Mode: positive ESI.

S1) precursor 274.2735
- MAJOR (>10%): 70.0656, 88.0760, 274.2733 [C16H36NO2+ precursor]
- MINOR (<10%): 57.0706 [C4H9+], 91.0546, 105.0700, 106.0863, 119.0855, 131.0856, 256.2628 [C16H34NO+ loss of H2O]
Call: Ion formula C16H36NO2+; adduct and structure open. Class: Fatty Acyls. Retention time: 2.7 min.

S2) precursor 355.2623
- MAJOR (>10%): 81.0703 [C6H9+], 93.0702 [C7H9+], 95.0858 [C7H11+], 105.0701 [C8H9+], 107.0857 [C8H11+], 119.0856 [C9H11+], 145.1009 [C11H13+], 159.1167 [C12H15+ loss of C12H20O2], 213.1635 [C16H21+ loss of C8H14O2], 355.2624 [C24H35O2+ precursor]
Call: Ion formula C24H35O2+; adduct and structure open. Class: Steroids and steroid derivatives. Retention time: 2.7 min.

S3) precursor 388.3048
- MAJOR (>10%): 85.0288 [C4H5O2+], 388.3050 [C21H42NO5+ precursor]
- MINOR (<10%): 60.0814 [C3H10N+], 69.0704 [C5H9+], 79.0547 [C6H7+], 81.0703 [C6H9+], 86.0321, 91.0546 [C7H7+], 93.0703 [C7H9+]
Call: Fragments are those of a acylcarnitine. Mass fits CAR 14:0;O, C21H41NO5, as [M+H]+. The places of the oxygens and of any double bond are not determined. Retention time: 2.7 min.

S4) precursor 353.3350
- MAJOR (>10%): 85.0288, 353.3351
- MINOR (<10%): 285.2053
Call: Not annotated. Retention time: 2.7 min.

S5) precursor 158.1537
- MAJOR (>10%): 57.0705 [C4H9+ loss of C5H11NO], 102.0916 [C5H12NO+ loss of C4H8], 158.1537 [C9H20NO+ precursor]
- MINOR (<10%): 69.0705 [C5H9+ loss of C4H11NO], 72.0813 [C4H10N+ loss of C5H10O], 112.0760, 112.1121 [C7H14N+ loss of C2H6O], 117.0697, 129.0697, 131.0854
Call: C9H20NO+; most likely C9H19NO as [M+H]+. No structure assigned. Retention time: 2.7 min.
Ranked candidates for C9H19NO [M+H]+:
N,N-dibutylformamide, CCCCN(C=O)CCCC (11%)
N-(2-methylpropyl)pentanamide, CCCCC(=O)NCC(C)C (4%)
not listed (85%)

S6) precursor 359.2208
- MAJOR (>10%): 67.0548 [C5H7+], 79.0547 [C6H7+], 81.0703 [C6H9+], 91.0545 [C7H7+], 93.0702 [C7H9+], 95.0858 [C7H11+], 105.0701 [C8H9+], 117.0699 [C9H9+], 119.0855 [C9H11+], 131.0854 [C10H11+]
Call: Ion formula C22H31O4+; adduct and structure open. Retention time: 2.7 min.

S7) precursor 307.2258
- MAJOR (>10%): 55.0549 [C4H7+], 67.0548 [C5H7+], 71.0860 [C5H11+], 79.0547 [C6H7+], 81.0703 [C6H9+], 91.0545 [C7H7+], 93.0702 [C7H9+], 95.0858 [C7H11+], 277.2155 [C18H29O2+ loss of CH2O], 305.2871
Call: Ion formula C19H31O3+; adduct and structure open. Retention time: 2.7 min.

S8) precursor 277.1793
- MAJOR (>10%): 55.0549 [C4H7+], 67.0548 [C5H7+], 79.0547 [C6H7+ loss of C11H18O3], 81.0703 [C6H9+ loss of C11H16O3], 91.0545 [C7H7+ loss of C10H18O3], 93.0702 [C7H9+ loss of C10H16O3], 95.0858 [C7H11+ loss of C10H14O3], 105.0701 [C8H9+ loss of C9H16O3], 107.0857 [C8H11+ loss of C9H14O3], 137.0595 [C8H9O2+ loss of C9H16O]
Call: Ion formula C17H25O3+; adduct and structure open. Retention time: 2.8 min.
Ranked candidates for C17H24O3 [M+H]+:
shogaol, CCCCCC=CC(=O)CCc1ccc(O)c(OC)c1 (15%)
not listed (85%)

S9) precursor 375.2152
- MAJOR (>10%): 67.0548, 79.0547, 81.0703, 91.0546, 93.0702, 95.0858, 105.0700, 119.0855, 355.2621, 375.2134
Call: Unassigned. Retention time: 2.8 min.

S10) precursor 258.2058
- MAJOR (>10%): 55.0549 [C4H7+], 69.0704 [C5H9+ loss of C9H19NO3], 81.0703 [C6H9+ loss of C8H19NO3], 83.0859 [C6H11+ loss of C8H17NO3], 95.0858 [C7H11+ loss of C7H17NO3], 107.0856 [C8H11+ loss of C6H17NO3], 163.1478 [C12H19+ loss of C2H9NO3], 180.1744 [C12H22N+ loss of C2H6O3], 226.1797 [C13H24NO2+ loss of CH4O], 227.1831
Call: C14H28NO3+; most likely C14H27NO3 as [M+H]+. No structure assigned. Retention time: 2.8 min.
Ranked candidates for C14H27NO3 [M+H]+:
COC(=O)CCCCCCCCCCCC(N)=O (in silico) (9%)
14-amino-14-oxotetradecanoic acid, NC(=O)CCCCCCCCCCCCC(=O)O (in silico) (3%)
not listed (88%)

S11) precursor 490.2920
- MAJOR (>10%): 60.0814 [C3H10N+], 86.0968 [C5H12N+], 104.1072 [C5H14NO+], 124.9998 [C2H6O4P+], 184.0731 [C5H15NO4P+]
- MINOR (<10%): 490.2924 [C24H45NO7P+ precursor]
Call: Level 3: LPC 16:3 | C24H44NO7P | [M+H]+. The chain is known only by its carbons and double bonds. Retention time: 2.8 min.

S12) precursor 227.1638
- MAJOR (>10%): 55.0549 [C4H7+ loss of C9H16O3], 67.0548 [C5H7+ loss of C8H16O3], 69.0704 [C5H9+ loss of C8H14O3], 81.0703 [C6H9+ loss of C7H14O3], 83.0859 [C6H11+ loss of C7H12O3], 91.0546 [C7H7+ loss of C6H16O3], 93.0702 [C7H9+ loss of C6H14O3], 95.0858 [C7H11+ loss of C6H12O3], 109.1013 [C8H13+ loss of C5H10O3], 180.1744
Call: Ion formula C13H23O3+; adduct and structure open. Retention time: 2.8 min.

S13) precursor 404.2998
- MAJOR (>10%): 55.0550 [C4H7+], 67.0548 [C5H7+], 79.0546 [C6H7+], 81.0703 [C6H9+], 91.0546 [C7H7+], 93.0703 [C7H9+], 105.0702 [C8H9+], 109.1014 [C8H13+], 229.1431 [C12H21O4+ loss of C9H21NO2], 351.2527 [C21H35O4+ loss of 2 H2O + NH3]
Call: C21H42NO6+; most likely C21H38O6 as [M+NH4]+. No structure assigned. Retention time: 2.8 min.

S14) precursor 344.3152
- MAJOR (>10%): 60.0450 [C2H6NO+], 67.0548 [C5H7+], 308.2939 [C20H38NO+ loss of 2 H2O]
- MINOR (<10%): 81.0702 [C6H9+], 278.2834 [C19H36N+ loss of CH6O3], 309.2976
Call: Ion formula C20H42NO3+; adduct and structure open. Retention time: 2.8 min.

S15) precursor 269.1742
- MAJOR (>10%): 67.0548 [C5H7+], 69.0704 [C5H9+], 79.0547 [C6H7+ loss of C9H18O4], 81.0703 [C6H9+ loss of C9H16O4], 91.0545 [C7H7+ loss of C8H18O4], 93.0702 [C7H9+ loss of C8H16O4], 95.0858 [C7H11+ loss of C8H14O4], 136.0617, 149.1323 [C11H17+ loss of C4H8O4], 269.1736 [C15H25O4+ precursor]
Call: Ion formula C15H25O4+; adduct and structure open. Retention time: 2.8 min.

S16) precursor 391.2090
- MAJOR (>10%): 67.0548 [C5H7+], 79.0547 [C6H7+], 81.0703 [C6H9+], 91.0546 [C7H7+], 105.0700 [C8H9+], 147.0415 [C7H8NaO2+], 149.0232 [C8H5O3+], 303.1192 [C15H20NaO5+ loss of C5H12O], 389.2289, 391.2057 [C20H32NaO6+ precursor]
Call: Ion formula C20H32NaO6+; adduct and structure open. This ion alone may not settle the call. Retention time: 2.8 min.

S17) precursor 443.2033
- MAJOR (>10%): 60.0814, 67.0548 [C5H7+], 81.0703 [C6H9+], 85.0288 [C4H5O2+], 86.0321, 343.1504 [C18H24NaO5+ loss of C5H8O2], 441.3394, 443.2021 [C23H32NaO7+ precursor]
- MINOR (<10%): 95.0858 [C7H11+], 285.1456 [C16H22NaO3+ loss of C7H10O4]
Call: Ion formula C23H32NaO7+; adduct and structure open. This ion alone may not settle the call. Retention time: 2.8 min.

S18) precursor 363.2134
- MAJOR (>10%): 363.2133 [C19H32NaO5+ precursor]
- MINOR (<10%): 60.0451, 67.0548 [C5H7+], 79.0547 [C6H7+], 81.0703 [C6H9+], 91.0546 [C7H7+], 93.0702 [C7H9+], 105.0701 [C8H9+], 109.1014 [C8H13+], 239.1243
Call: Ion formula C19H32NaO5+; adduct and structure open. This ion alone may not settle the call. Retention time: 2.8 min.

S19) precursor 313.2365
- MAJOR (>10%): 55.0550 [C4H7+], 67.0548 [C5H7+], 69.0704 [C5H9+], 79.0546 [C6H7+], 81.0703 [C6H9+], 91.0544 [C7H7+], 93.0701 [C7H9+], 95.0858 [C7H11+], 277.2154 [C18H29O2+ loss of 2 H2O], 295.2263 [C18H31O3+ loss of H2O]
Call: Ion formula C18H33O4+; adduct and structure open. Retention time: 2.8 min.

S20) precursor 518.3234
- MAJOR (>10%): 60.0814 [C3H10N+], 86.0968 [C5H12N+], 104.1072 [C5H14NO+], 124.9998 [C2H6O4P+], 184.0731 [C5H15NO4P+], 518.3233 [C26H49NO7P+ precursor]
- MINOR (<10%): 71.0735, 185.0768, 500.3126 [C26H47NO6P+ loss of H2O]
Call: Fragments are those of a lysophosphatidylcholine. Mass fits LPC 18:3, C26H48NO7P, as [M+H]+. Retention time: 2.8 min.

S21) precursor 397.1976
- MAJOR (>10%): 55.0549 [C4H7+], 60.0814, 85.0288 [C4H5O2+], 311.1617 [C18H24NaO3+ loss of C4H6O2], 397.1977 [C22H30NaO5+ precursor]
- MINOR (<10%): 69.0705 [C5H9+], 71.0497 [C4H7O+], 81.0703 [C6H9+], 83.0859 [C6H11+], 95.0858 [C7H11+]
Call: Ion formula C22H30NaO5+; adduct and structure open. This ion alone may not settle the call. Retention time: 2.8 min.

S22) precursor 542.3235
- MAJOR (>10%): 60.0814 [C3H10N+], 86.0968 [C5H12N+], 104.1072 [C5H14NO+], 124.9998, 184.0731
- MINOR (<10%): 185.0769, 542.3235 [C26H50NNaO7P+ precursor]
Call: Ion formula C26H50NNaO7P+; adduct and structure open. This ion alone may not settle the call. Retention time: 2.8 min.

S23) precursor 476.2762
- MAJOR (>10%): 62.0607 [C2H8NO+], 67.0548 [C5H7+], 79.0547 [C6H7+], 81.0703 [C6H9+], 93.0701 [C7H9+], 95.0859 [C7H11+], 98.9844 [H4O4P+], 104.1072 [C5H14NO+], 335.2571 [C21H35O3+ loss of C2H8NO4P], 336.2600
Call: Ion formula C23H43NO7P+; adduct and structure open. Class: Glycerophospholipids. Retention time: 2.8 min.

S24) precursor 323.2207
- MAJOR (>10%): 55.0185 [C3H3O+], 55.0549 [C4H7+], 67.0548 [C5H7+], 79.0547 [C6H7+], 81.0703 [C6H9+], 91.0546 [C7H7+], 93.0702 [C7H9+], 95.0858 [C7H11+], 109.0649 [C7H9O+], 111.0805 [C7H11O+]
Call: Ion formula C19H31O4+; adduct and structure open. Retention time: 2.8 min.

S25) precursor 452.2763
- MAJOR (>10%): 62.0607 [C2H8NO+], 69.0704 [C5H9+], 86.0968 [C5H12N+], 98.9844 [H4O4P+], 104.1072 [C5H14NO+], 124.9998 [C2H6O4P+], 155.0101 [C3H8O5P+], 184.0731 [C5H15NO4P+], 311.2572 [C19H35O3+ loss of C2H8NO4P], 312.2603
Call: Ion formula C21H43NO7P+; adduct and structure open. Class: Glycerophospholipids. Retention time: 2.8 min.

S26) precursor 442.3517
- MAJOR (>10%): 60.0814 [C3H10N+], 85.0288 [C4H5O2+], 442.3517 [C25H48NO5+ precursor]
Call: Level 3: CAR 18:1;O | C25H47NO5 | [M+H]+. Retention time: 2.9 min.

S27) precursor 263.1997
- MAJOR (>10%): 67.0548 [C5H7+ loss of C12H20O2], 79.0547 [C6H7+ loss of C11H20O2], 81.0703 [C6H9+ loss of C11H18O2], 91.0545 [C7H7+ loss of C10H20O2], 93.0702 [C7H9+ loss of C10H18O2], 105.0700 [C8H9+ loss of C9H18O2], 107.0857 [C8H11+ loss of C9H16O2], 119.0855 [C9H11+ loss of C8H16O2], 133.1011 [C10H13+ loss of C7H14O2], 263.2000 [C17H27O2+ precursor]
Call: Ion formula C17H27O2+; adduct and structure open. Retention time: 2.9 min.

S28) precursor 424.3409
- MAJOR (>10%): 60.0814 [C3H10N+], 85.0288 [C4H5O2+], 424.3408 [C25H46NO4+ precursor]
- MINOR (<10%): 55.0549 [C4H7+], 69.0704 [C5H9+], 81.0702 [C6H9+], 83.0860 [C6H11+], 84.0813 [C5H10N+], 144.1017 [C7H14NO2+], 252.2675
Call: Ion formula C25H46NO4+; adduct and structure open. Retention time: 2.9 min.

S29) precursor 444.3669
- MAJOR (>10%): 60.0814 [C3H10N+], 85.0288 [C4H5O2+], 444.3674 [C25H50NO5+ precursor]
- MINOR (<10%): 86.0321
Call: CAR 18:0;O, C25H49NO5, [M+H]+; acylcarnitine by its class-specific fragments. Retention time: 2.9 min.

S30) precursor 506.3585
- MAJOR (>10%): 60.0814 [C3H10N+], 86.0968 [C5H12N+], 104.1072 [C5H14NO+], 124.9998 [C2H6O4P+], 184.0731 [C5H15NO4P+], 506.3597 [C26H53NO6P+ precursor]
- MINOR (<10%): 71.0735, 98.9844 [H4O4P+], 504.3436
Call: C26H53NO6P+; most likely C26H52NO6P as [M+H]+. No structure assigned. Class: Glycerophospholipids. Retention time: 2.9 min.

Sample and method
Source: Mus musculus
MS platform: Q Exactive Plus
Preparation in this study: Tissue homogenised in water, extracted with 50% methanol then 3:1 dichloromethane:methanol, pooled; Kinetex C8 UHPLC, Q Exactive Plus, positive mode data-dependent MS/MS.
Sample metadata: strain: C3H/HeJ; health: acute Chagas disease; treatment: infected, vehicle (water); method: C8 column, positive mode, Q Exactive Plus; material: oesophagus; time: 17 days after infection
Data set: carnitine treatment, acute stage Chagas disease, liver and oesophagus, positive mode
